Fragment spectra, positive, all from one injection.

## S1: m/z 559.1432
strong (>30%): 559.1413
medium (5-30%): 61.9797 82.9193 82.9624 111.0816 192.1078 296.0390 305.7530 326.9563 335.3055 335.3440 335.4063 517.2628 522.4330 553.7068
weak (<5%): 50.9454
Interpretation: Unassigned. RT 4.8 min.

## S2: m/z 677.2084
strong (>30%): 177.0544 [C10H9O3+]
medium (5-30%): 145.0289 [C9H5O2+] 321.0972 [C16H17O7+] 335.3248 339.1086 [C16H19O8+]
Interpretation: helonioside A, COc1cc(C=CC(=O)OCC2OC(CO)(OC3OC(CO)C(O)C(O)C3O)C(OC(=O)C=Cc3ccc(O)c(OC)c3)C2O)ccc1O or a close isomer (C32H38O17, [M+H-H2O]+). Likely class: Cinnamic acids and derivatives. (p = 0.92). RT 4.7 min.

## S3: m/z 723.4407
strong (>30%): 211.1442 [C11H19N2O2+] 286.1758 [C13H24N3O4+] 438.2695 553.3339 [C26H45N6O7+]
medium (5-30%): 70.0660 [C4H8N+] 155.0814 [C7H11N2O2+] 172.1077 [C7H14N3O2+] 183.1482 268.1649 [C13H22N3O3+] 297.1936 325.1863 361.7331 410.2755 591.0146
Interpretation: Ion C34H59N8O9+, likely [M+H]+ of C34H58N8O9; structure open. (p = 0.98). RT 4.8 min.

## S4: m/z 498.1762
strong (>30%): 498.1750 [C26H28NO9+ precursor]
medium (5-30%): 218.0811 [C12H12NO3+] 286.1068 [C16H16NO4+] 304.1174 [C16H18NO5+] 382.1277 [C21H20NO6+] 426.1190 [C22H20NO8+ (C4H8O lost)] 480.1644 [C26H26NO8+ (H2O lost)]
weak (<5%): 52.9679 121.9740 204.0653 [C11H10NO3+] 232.0596 [C12H10NO4+] 248.0910 [C13H14NO4+] 258.1124 [C15H16NO3+] 290.1383 [C16H20NO4+] 310.7839 318.1317 [C14H22O8+•] 408.1077 [C22H18NO7+ (C4H10O2 lost)]
Interpretation: The ion is C26H28NO9+. (p = 0.94). RT 4.8 min.

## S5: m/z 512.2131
strong (>30%): 203.0336 [C11H7O4+] 269.0804 [C16H13O4+] 287.0910 [C16H15O5+]
medium (5-30%): 85.0654 [C5H9O+] 241.0849 [C15H13O3+] 305.1016 [C16H17O6+] 332.1492 [C18H22NO5+]
Interpretation: Ion C24H34NO11+, likely [M+NH4]+ of C24H30O11; structure open. (p = 0.77). RT 4.7 min.

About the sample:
Species: Ptelea trifoliata
Acquired on: Orbitrap Fusion
Sample metadata: material: stem; setting: botanical garden, adult live plants
Study: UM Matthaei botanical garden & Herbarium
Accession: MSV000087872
